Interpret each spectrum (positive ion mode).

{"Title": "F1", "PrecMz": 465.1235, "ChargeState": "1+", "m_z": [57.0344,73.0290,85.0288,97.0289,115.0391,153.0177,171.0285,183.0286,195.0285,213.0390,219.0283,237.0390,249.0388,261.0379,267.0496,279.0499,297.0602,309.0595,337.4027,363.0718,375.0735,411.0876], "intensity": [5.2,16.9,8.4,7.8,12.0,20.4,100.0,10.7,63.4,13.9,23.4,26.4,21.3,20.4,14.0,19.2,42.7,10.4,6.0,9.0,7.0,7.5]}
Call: Ion C18H25O14+, likely [M+H]+ of C18H24O14; structure open. Confidence 0.99. It comes off at 140 s.
Peak formulas, by exact mass: 57.0344 C3H5O+; 73.0290 C3H5O2+; 85.0288 C4H5O2+; 97.0289 C5H5O2+; 115.0391 C5H7O3+; 153.0177 C7H5O4+; 171.0285 C7H7O5+; 183.0286 C8H7O5+; 195.0285 C9H7O5+; 213.0390 C9H9O6+; 219.0283 C11H7O5+; 237.0390 C11H9O6+; 249.0388 C12H9O6+; 267.0496 C12H11O7+; 297.0602 C13H13O8+; 363.0718 C17H15O9+

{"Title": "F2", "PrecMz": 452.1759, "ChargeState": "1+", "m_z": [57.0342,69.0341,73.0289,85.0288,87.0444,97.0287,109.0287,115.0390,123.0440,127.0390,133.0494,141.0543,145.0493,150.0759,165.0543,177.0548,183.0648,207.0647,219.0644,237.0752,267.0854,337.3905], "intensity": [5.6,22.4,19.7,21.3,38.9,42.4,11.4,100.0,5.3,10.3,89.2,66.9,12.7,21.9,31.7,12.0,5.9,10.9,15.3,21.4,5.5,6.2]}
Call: Composition C18H30NO12+; not identified further. Confidence 1.00. It comes off at 145 s.
Peak formulas, by exact mass: 57.0342 C3H5O+; 69.0341 C4H5O+; 73.0289 C3H5O2+; 85.0288 C4H5O2+; 87.0444 C4H7O2+; 97.0287 C5H5O2+; 109.0287 C6H5O2+; 115.0390 C5H7O3+; 123.0440 C7H7O2+; 127.0390 C6H7O3+; 133.0494 C5H9O4+; 141.0543 C7H9O3+; 145.0493 C6H9O4+; 150.0759 C5H12NO4+; 165.0543 C9H9O3+; 177.0548 C10H9O3+; 183.0648 C9H11O4+; 207.0647 C11H11O4+; 219.0644 C12H11O4+; 237.0752 C12H13O5+

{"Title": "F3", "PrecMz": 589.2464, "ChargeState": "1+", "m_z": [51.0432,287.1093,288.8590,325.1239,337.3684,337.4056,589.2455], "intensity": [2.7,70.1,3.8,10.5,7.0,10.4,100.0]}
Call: No confident match or formula. It comes off at 152 s.

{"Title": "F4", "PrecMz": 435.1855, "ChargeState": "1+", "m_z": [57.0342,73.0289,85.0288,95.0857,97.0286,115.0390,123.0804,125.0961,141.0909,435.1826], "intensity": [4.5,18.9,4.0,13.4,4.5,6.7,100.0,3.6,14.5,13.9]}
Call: Tentative composition C19H31O11+. Confidence 0.87. It comes off at 166 s.
Peak formulas, by exact mass: 57.0342 C3H5O+; 73.0289 C3H5O2+; 95.0857 C7H11+; 97.0286 C5H5O2+; 115.0390 C5H7O3+; 123.0804 C8H11O+; 141.0909 C8H13O2+; 435.1826 C19H31O11+ (precursor)

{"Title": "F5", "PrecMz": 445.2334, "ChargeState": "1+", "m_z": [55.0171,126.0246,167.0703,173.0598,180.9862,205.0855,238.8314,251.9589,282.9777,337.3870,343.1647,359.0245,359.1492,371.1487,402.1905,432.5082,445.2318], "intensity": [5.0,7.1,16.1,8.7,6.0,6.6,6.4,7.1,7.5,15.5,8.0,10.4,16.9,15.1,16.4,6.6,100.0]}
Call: Unassigned. It comes off at 139 s.

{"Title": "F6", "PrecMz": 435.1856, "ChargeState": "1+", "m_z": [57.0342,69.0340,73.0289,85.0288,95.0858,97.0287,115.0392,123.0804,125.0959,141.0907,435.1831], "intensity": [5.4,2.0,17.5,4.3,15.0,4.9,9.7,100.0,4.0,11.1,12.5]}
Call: Tentative composition C19H31O11+. Confidence 0.87. It comes off at 166 s.
Peak formulas, by exact mass: 57.0342 C3H5O+; 73.0289 C3H5O2+; 85.0288 C4H5O2+; 95.0858 C7H11+; 97.0287 C5H5O2+; 115.0392 C5H7O3+; 123.0804 C8H11O+; 125.0959 C8H13O+; 141.0907 C8H13O2+; 435.1831 C19H31O11+ (precursor)

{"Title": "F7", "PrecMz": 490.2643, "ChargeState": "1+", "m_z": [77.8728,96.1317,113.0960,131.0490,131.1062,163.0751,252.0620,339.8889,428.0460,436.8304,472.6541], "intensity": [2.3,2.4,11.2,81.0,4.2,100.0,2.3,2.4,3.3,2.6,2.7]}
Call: Not annotated. It comes off at 158 s.

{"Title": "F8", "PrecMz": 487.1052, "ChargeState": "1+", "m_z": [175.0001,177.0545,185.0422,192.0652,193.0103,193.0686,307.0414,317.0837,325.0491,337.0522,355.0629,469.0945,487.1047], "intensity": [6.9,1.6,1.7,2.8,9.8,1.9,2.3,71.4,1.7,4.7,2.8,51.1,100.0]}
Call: Ion C18H24NaO14+, likely [M+Na]+ of C18H24O14; structure open. Confidence 0.97. It comes off at 140 s.
Peak formulas, by exact mass: 175.0001 C7H4NaO4+; 193.0103 C7H6NaO5+; 317.0837 C11H18NaO9+; 337.0522 C13H14NaO9+; 469.0945 C18H22NaO13+ (H2O lost); 487.1047 C18H24NaO14+ (precursor)

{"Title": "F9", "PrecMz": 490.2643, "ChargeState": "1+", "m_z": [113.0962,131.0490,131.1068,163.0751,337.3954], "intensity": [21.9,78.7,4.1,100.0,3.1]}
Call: No annotation. It comes off at 157 s.

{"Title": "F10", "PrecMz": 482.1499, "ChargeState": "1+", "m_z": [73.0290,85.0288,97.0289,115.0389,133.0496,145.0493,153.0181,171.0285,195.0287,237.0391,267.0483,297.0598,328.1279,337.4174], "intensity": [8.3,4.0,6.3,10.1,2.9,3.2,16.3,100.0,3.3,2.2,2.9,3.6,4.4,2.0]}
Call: Ion C18H28NO14+, likely [M+NH4]+ of C18H24O14; structure open. Confidence 0.98. It comes off at 140 s.
Peak formulas, by exact mass: 73.0290 C3H5O2+; 85.0288 C4H5O2+; 97.0289 C5H5O2+; 115.0389 C5H7O3+; 153.0181 C7H5O4+; 171.0285 C7H7O5+

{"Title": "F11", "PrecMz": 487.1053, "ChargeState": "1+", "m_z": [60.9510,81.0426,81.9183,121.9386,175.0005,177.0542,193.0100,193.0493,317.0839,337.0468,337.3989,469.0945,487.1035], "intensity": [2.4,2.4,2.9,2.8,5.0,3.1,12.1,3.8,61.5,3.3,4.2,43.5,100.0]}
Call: Composition C18H24NaO14+; not identified further. Confidence 0.98. It comes off at 142 s.
Peak formulas, by exact mass: 175.0005 C7H4NaO4+; 177.0542 C10H9O3+; 193.0100 C7H6NaO5+; 193.0493 C10H9O4+; 317.0839 C11H18NaO9+; 469.0945 C18H22NaO13+ (H2O lost); 487.1035 C18H24NaO14+ (precursor)

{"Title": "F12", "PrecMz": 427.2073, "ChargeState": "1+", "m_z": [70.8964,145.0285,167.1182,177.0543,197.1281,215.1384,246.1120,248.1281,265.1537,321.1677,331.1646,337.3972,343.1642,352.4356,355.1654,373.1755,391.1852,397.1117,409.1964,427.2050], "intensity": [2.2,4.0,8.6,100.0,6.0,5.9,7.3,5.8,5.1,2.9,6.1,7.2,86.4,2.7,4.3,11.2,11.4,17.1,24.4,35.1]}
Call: Ion C20H31N2O8+, likely [M+H]+ of C20H30N2O8; structure open. Confidence 0.96. It comes off at 179 s.
Candidates for C20H30N2O8 [M+H]+, with the chance of each: 22% COc1cc(C=CC(=O)NCCCCNCC(=O)C(O)C(O)C(O)CO)ccc1O (in silico); 78% something else
Peak formulas, by exact mass: 167.1182 C9H15N2O+; 177.0543 C10H9O3+; 197.1281 C10H17N2O2+; 215.1384 C10H19N2O3+; 246.1120 C14H16NO3+; 248.1281 C14H18NO3+; 265.1537 C14H21N2O3+; 331.1646 C18H23N2O4+ (C2H8O4 lost); 343.1642 C19H23N2O4+ (CH8O4 lost); 355.1654 C20H23N2O4+ (H8O4 lost); 373.1755 C20H25N2O5+ (3 H2O lost); 391.1852 C20H27N2O6+ (2 H2O lost); 409.1964 C20H29N2O7+ (H2O lost); 427.2050 C20H31N2O8+ (precursor)

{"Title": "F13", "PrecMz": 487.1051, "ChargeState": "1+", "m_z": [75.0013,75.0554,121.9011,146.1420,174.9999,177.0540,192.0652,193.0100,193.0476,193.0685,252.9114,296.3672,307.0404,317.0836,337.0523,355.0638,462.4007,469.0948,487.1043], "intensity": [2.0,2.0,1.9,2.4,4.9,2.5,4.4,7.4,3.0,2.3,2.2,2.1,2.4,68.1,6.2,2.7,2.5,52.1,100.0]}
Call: Ion C18H24NaO14+, likely [M+Na]+ of C18H24O14; structure open. Confidence 0.96. It comes off at 141 s.
Peak formulas, by exact mass: 174.9999 C7H4NaO4+; 193.0100 C7H6NaO5+; 193.0476 C8H10NaO4+; 317.0836 C11H18NaO9+; 337.0523 C13H14NaO9+; 469.0948 C18H22NaO13+ (H2O lost); 487.1043 C18H24NaO14+ (precursor)

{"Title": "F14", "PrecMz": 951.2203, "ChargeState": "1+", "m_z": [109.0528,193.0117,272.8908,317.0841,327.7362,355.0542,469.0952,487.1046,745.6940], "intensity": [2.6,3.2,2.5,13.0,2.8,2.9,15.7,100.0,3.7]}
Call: Ion C36H48NaO28+, likely [2M+Na]+ of C18H24O14; structure open. Another ion of the same compound would help confirm this. Confidence 0.90. It comes off at 141 s.
Peak formulas, by exact mass: 317.0841 C11H18NaO9+; 469.0952 C18H22NaO13+; 487.1046 C18H24NaO14+

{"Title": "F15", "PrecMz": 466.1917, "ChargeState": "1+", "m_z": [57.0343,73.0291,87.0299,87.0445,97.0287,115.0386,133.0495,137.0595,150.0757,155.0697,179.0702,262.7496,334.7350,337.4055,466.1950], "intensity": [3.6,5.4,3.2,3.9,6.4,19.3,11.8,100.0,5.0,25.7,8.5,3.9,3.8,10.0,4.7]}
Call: Ion C19H32NO12+, likely [M+NH4]+ of C19H28O12; structure open. Class: Organooxygen compounds. Confidence 0.95. It comes off at 151 s.
Peak formulas, by exact mass: 73.0291 C3H5O2+; 97.0287 C5H5O2+; 115.0386 C5H7O3+; 133.0495 C5H9O4+; 137.0595 C8H9O2+; 150.0757 C5H12NO4+; 155.0697 C8H11O3+; 179.0702 C10H11O3+; 466.1950 C19H32NO12+ (precursor)

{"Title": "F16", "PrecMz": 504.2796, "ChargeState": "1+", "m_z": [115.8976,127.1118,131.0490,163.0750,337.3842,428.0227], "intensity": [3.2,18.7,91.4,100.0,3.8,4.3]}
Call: Not annotated. It comes off at 157 s.

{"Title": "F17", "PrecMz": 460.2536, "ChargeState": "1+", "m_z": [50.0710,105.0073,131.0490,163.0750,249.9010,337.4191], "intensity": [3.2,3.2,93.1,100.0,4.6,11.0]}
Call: Unassigned. It comes off at 158 s.

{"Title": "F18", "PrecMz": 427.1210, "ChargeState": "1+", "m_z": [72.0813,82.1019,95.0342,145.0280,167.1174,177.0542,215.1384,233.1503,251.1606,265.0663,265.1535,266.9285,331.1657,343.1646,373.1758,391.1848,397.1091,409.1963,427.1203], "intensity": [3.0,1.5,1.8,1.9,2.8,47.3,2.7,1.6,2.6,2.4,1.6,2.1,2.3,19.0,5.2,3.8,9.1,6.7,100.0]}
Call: Unknown. It comes off at 178 s.

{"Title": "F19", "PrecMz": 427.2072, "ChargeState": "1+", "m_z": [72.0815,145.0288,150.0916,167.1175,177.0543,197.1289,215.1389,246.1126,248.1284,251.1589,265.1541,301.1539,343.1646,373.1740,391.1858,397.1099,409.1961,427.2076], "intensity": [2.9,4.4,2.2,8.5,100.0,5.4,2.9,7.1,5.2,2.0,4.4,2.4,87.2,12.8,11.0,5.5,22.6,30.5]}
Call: Ion C20H31N2O8+, likely [M+H]+ of C20H30N2O8; structure open. Confidence 0.97. It comes off at 180 s.
Candidates for C20H30N2O8 [M+H]+, with the chance of each: 22% COc1cc(C=CC(=O)NCCCCNCC(=O)C(O)C(O)C(O)CO)ccc1O (in silico); 78% something else
Peak formulas, by exact mass: 145.0288 C9H5O2+; 167.1175 C9H15N2O+; 177.0543 C10H9O3+; 197.1289 C10H17N2O2+; 246.1126 C14H16NO3+; 248.1284 C14H18NO3+; 265.1541 C14H21N2O3+; 343.1646 C19H23N2O4+ (CH8O4 lost); 373.1740 C17H27NO8+•; 391.1858 C20H27N2O6+ (2 H2O lost); 409.1961 C20H29N2O7+ (H2O lost); 427.2076 C20H31N2O8+ (precursor)

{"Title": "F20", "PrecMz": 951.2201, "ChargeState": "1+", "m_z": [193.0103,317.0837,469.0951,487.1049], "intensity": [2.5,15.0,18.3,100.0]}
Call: Ion C36H48NaO28+, likely [2M+Na]+ of C18H24O14; structure open. Another ion of the same compound would help confirm this. Confidence 0.92. It comes off at 140 s.
Peak formulas, by exact mass: 317.0837 C11H18NaO9+; 469.0951 C18H22NaO13+; 487.1049 C18H24NaO14+

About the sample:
Organism: Sarcococca ruscifolia
Mass spectrometer: Orbitrap Fusion
Material: stem
Setting: botanical garden, adult live plants
Title: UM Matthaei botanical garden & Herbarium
Tags: Plant peptides
Accession: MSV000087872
